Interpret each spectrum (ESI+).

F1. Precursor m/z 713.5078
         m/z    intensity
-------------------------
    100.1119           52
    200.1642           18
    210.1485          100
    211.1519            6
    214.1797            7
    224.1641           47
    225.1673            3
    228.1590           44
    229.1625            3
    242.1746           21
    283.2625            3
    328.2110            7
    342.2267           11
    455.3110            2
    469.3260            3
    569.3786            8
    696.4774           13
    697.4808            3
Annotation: C37H69N4O9+; most likely C37H65N3O9 as [M+NH4]+. No structure assigned. Likely class: Peptidomimetics. RT = 8.3 min.
Candidates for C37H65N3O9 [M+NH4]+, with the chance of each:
  CCC(C)C1C(=O)OC(C(C)C)C(=O)N(C)C(C(C)CC)C(=O)OC(C(C)C)C(=O)N(C)C(C(C)CC)C(=O)OC(CC(C)C)C(=O)N1C (in silico), p=6%
  CCC(C)C1OC(=O)C(C(C)C)N(C)C(=O)C(C(C)CC)OC(=O)C(C(C)C)N(C)C(=O)C(C(C)CC)OC(=O)C(CC(C)C)N(C)C1=O, p=5%
  CCC(C)C1OC(=O)C(C(C)CC)N(C)C(=O)C(C(C)C)OC(=O)C(C(C)CC)N(C)C(=O)C(C(C)C)OC(=O)C(C(C)CC)N(C)C1=O (in silico), p=3%
  other, p=86%
Peak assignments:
  696.4774 C37H66N3O9+
  569.3786 C30H53N2O8+
  342.2267 C18H32NO5+
  328.2110 C17H30NO5+
  242.1746 C13H24NO3+
  228.1590 C12H22NO3+
  224.1641 C13H22NO2+
  214.1797 C12H24NO2+
  210.1485 C12H20NO2+
  200.1642 C11H22NO2+
  100.1119 C6H14N+

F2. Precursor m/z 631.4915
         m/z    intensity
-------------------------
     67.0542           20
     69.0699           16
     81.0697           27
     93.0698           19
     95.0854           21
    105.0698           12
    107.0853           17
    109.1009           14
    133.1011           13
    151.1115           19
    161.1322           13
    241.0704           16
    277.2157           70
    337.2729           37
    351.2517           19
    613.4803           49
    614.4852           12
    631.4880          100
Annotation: Not annotated. RT = 10.1 min

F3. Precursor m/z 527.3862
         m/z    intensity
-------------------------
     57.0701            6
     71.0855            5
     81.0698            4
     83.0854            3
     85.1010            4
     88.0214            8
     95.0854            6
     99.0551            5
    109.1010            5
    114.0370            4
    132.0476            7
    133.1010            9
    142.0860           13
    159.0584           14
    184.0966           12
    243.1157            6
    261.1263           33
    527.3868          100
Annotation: Tentative composition C29H55N2O4S+. RT = 8.7 min.
Peak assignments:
  527.3868 C29H55N2O4S+ precursor
  184.0966 C9H14NO3+
  159.0584 C6H11N2OS+
  142.0860 C7H12NO2+
  133.1010 C10H13+
  132.0476 C5H10NOS+
  114.0370 C5H8NS+
  109.1010 C8H13+
  99.0551 C4H7N2O+
  95.0854 C7H11+
  88.0214 C3H6NS+
  85.1010 C6H13+
  83.0854 C6H11+
  81.0698 C6H9+
  71.0855 C5H11+
  57.0701 C4H9+

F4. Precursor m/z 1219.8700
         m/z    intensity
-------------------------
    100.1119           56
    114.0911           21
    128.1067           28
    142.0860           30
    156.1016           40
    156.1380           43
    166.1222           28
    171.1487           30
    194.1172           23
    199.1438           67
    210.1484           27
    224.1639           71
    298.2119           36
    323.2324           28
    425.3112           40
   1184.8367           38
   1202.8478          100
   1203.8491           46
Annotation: C62H115N12O12+; most likely C62H111N11O12 as [M+NH4]+. No structure assigned. Likely class: Peptidomimetics. RT = 7.9 min.
Peak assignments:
  1202.8478 C62H112N11O12+
  1184.8367 C62H110N11O11+
  323.2324 C18H31N2O3+
  298.2119 C15H28N3O3+
  224.1639 C13H22NO2+
  210.1484 C12H20NO2+
  199.1438 C10H19N2O2+
  194.1172 C11H16NO2+
  171.1487 C9H19N2O+
  166.1222 C10H16NO+
  156.1380 C9H18NO+
  156.1016 C8H14NO2+
  142.0860 C7H12NO2+
  128.1067 C7H14NO+
  114.0911 C6H12NO+
  100.1119 C6H14N+

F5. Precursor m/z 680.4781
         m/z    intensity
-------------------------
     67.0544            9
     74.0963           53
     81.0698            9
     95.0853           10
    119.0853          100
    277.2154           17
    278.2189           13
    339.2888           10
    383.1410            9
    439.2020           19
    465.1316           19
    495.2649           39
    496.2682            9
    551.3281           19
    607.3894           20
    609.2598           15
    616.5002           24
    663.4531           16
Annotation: Composition C42H67NO4P+; not identified further. This ion alone may not settle the call. RT = 10.4 min.
Peak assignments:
  663.4531 C42H64O4P+
  607.3894 C38H56O4P+
  551.3281 C34H48O4P+
  495.2649 C30H40O4P+
  439.2020 C26H32O4P+
  383.1410 C22H24O4P+
  119.0853 C9H11+
  95.0853 C7H11+
  81.0698 C6H9+
  67.0544 C5H7+

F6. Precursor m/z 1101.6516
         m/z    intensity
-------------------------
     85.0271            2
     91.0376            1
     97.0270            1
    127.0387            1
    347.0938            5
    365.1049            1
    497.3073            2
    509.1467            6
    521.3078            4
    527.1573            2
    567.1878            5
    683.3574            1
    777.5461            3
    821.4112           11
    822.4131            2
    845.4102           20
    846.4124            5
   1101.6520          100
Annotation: Unknown. RT = 9.7 min

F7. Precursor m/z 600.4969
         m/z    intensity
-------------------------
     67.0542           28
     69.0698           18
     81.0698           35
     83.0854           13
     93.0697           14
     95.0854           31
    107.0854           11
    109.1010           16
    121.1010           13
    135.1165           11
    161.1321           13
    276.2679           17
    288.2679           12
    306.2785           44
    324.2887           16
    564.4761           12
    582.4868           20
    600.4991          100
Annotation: Composition C38H66NO4+; not identified further. RT = 8.8 min.
Peak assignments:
  600.4991 C38H66NO4+ precursor
  582.4868 C38H64NO3+
  564.4761 C38H62NO2+
  324.2887 C20H38NO2+
  306.2785 C20H36NO+
  288.2679 C20H34N+
  276.2679 C19H34N+
  161.1321 C12H17+
  135.1165 C10H15+
  109.1010 C8H13+
  107.0854 C8H11+
  95.0854 C7H11+
  93.0697 C7H9+
  83.0854 C6H11+
  81.0698 C6H9+
  69.0698 C5H9+
  67.0542 C5H7+

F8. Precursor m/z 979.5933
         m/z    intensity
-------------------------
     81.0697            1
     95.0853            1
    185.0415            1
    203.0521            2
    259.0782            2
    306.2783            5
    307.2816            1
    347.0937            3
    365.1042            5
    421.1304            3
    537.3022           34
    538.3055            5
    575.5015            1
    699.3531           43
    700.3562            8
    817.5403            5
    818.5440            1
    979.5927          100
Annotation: Not annotated. RT = 9.0 min

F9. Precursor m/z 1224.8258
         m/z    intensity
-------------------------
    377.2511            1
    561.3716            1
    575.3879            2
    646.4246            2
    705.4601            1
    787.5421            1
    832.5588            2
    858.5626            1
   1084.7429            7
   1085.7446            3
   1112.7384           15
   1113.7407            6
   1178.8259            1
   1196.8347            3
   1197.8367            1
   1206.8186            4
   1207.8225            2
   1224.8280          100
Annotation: C62H111N11NaO12+; most likely C62H111N11O12 as [M+Na]+. No structure assigned. RT = 7.7 min.
Candidates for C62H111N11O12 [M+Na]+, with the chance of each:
  CC=CCC(C)C(O)C1C(=O)NC(CC)C(=O)N(C)CC(=O)N(C)C(CC(C)C)C(=O)NC(C(C)C)C(=O)N(C)C(CC(C)C)C(=O)NC(C)C(=O)N(C)CC(=O)N(C)C(CC(C)C)C(=O)N(C)C(CC(C)C)C(=O)N(C)C(C(C)C)C(=O)N1C, p=8%
  CC=CCC(C)C(O)C1C(=O)NC(CC)C(=O)N(C)CC(=O)N(C)C(C)C(=O)NC(C(C)C)C(=O)N(C)C(CC(C)C)C(=O)NC(CC(C)C)C(=O)NC(C)C(=O)N(C)C(CC(C)C)C(=O)N(C)C(CC(C)C)C(=O)N(C)C(C(C)C)C(=O)N1C, p=5%
  CC=CCC(C)C(O)C1C(=O)NC(CC)C(=O)N(C)CC(=O)N(C)C(C(C)CC)C(=O)NC(C(C)C)C(=O)N(C)C(CC(C)C)C(=O)NC(C)C(=O)NC(C)C(=O)N(C)C(CC(C)C)C(=O)N(C)C(CC(C)C)C(=O)N(C)C(C(C)C)C(=O)N1C, p=5%
  CC=CCC(C)C(O)C1C(=O)NC(CC)C(=O)N(C)CC(=O)N(CC)C(C(C)C)C(=O)NC(C(C)C)C(=O)N(C)C(CC(C)C)C(=O)NC(C)C(=O)NC(C)C(=O)N(C)C(CC(C)C)C(=O)N(C)C(CC(C)C)C(=O)N(C)C(C(C)C)C(=O)N1C, p=5%
  other, p=77%
Peak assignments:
  1224.8280 C62H111N11NaO12+ precursor
  1206.8186 C62H109N11NaO11+
  1196.8347 C61H111N11NaO11+
  1178.8259 C61H109N11NaO10+
  1084.7429 C54H99N11NaO10+

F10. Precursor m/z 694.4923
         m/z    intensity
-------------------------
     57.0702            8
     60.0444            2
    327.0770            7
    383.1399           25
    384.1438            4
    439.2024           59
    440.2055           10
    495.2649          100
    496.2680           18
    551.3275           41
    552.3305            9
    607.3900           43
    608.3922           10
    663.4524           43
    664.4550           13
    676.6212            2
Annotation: Not annotated. RT = 11.2 min

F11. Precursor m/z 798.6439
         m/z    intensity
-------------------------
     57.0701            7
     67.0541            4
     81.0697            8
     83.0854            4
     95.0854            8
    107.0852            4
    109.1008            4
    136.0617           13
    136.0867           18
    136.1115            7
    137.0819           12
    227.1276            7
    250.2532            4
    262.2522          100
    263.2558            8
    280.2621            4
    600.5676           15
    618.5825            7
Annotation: C46H88NO9+; most likely C46H87NO9 as [M+H]+. No structure assigned. Likely class: Sphingolipids. RT = 11.3 min.
Peak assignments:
  618.5825 C40H76NO3+
  280.2621 C18H34NO+
  262.2522 C18H32N+
  227.1276 C12H19O4+
  136.1115 C9H14N+
  95.0854 C7H11+
  81.0697 C6H9+
  57.0701 C4H9+

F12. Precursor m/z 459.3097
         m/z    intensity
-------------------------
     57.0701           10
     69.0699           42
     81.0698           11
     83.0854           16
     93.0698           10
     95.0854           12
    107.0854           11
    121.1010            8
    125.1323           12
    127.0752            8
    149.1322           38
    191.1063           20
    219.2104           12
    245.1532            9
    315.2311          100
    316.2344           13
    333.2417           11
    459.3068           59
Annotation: Unassigned. RT = 8.1 min

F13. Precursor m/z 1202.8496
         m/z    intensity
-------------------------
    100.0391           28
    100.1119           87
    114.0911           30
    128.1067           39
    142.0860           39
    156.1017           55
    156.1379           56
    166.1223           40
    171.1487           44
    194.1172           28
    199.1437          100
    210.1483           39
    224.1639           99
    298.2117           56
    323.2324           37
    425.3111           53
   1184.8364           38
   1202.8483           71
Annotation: Composition C62H112N11O12+; not identified further. Likely class: Peptidomimetics. RT = 7.9 min.
Peak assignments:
  1202.8483 C62H112N11O12+ precursor
  1184.8364 C62H110N11O11+
  323.2324 C18H31N2O3+
  298.2117 C15H28N3O3+
  224.1639 C13H22NO2+
  210.1483 C12H20NO2+
  199.1437 C10H19N2O2+
  194.1172 C11H16NO2+
  171.1487 C9H19N2O+
  166.1223 C10H16NO+
  156.1379 C9H18NO+
  156.1017 C8H14NO2+
  142.0860 C7H12NO2+
  128.1067 C7H14NO+
  114.0911 C6H12NO+
  100.1119 C6H14N+
  100.0391 C4H6NO2+

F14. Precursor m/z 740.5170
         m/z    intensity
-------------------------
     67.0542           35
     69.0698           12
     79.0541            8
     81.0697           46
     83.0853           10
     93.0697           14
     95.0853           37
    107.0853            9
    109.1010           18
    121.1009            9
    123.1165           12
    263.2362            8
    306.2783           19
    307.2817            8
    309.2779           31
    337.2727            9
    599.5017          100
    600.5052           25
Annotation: C41H75NO8P+; most likely C41H74NO8P as [M+H]+. No structure assigned. RT = 8.5 min.
Peak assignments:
  599.5017 C39H67O4+
  337.2727 C21H37O3+
  309.2779 C20H37O2+
  306.2783 C20H36NO+
  263.2362 C18H31O+
  123.1165 C9H15+
  109.1010 C8H13+
  107.0853 C8H11+
  95.0853 C7H11+
  93.0697 C7H9+
  83.0853 C6H11+
  81.0697 C6H9+
  79.0541 C6H7+
  69.0698 C5H9+
  67.0542 C5H7+

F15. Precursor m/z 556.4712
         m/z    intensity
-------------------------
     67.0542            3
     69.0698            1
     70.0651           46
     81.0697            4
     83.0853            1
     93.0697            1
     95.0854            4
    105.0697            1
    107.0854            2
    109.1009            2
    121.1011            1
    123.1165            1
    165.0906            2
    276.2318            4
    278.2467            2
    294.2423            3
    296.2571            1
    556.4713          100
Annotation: Tentative composition C36H62NO3+. RT = 8.9 min.
Peak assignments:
  556.4713 C36H62NO3+ precursor
  294.2423 C18H32NO2+
  278.2467 C18H32NO+
  276.2318 C18H30NO+
  165.0906 C10H13O2+
  109.1009 C8H13+
  95.0854 C7H11+
  81.0697 C6H9+
  70.0651 C4H8N+
  67.0542 C5H7+

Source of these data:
Source: Alternaria
Mass spectrometer: Q Exactive
Time: 3 weeks
Method: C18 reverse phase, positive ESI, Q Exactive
Material: fungal culture extract
Extract: ethyl acetate
Project: Chemical and Genetic Fungal Diversity
Accession: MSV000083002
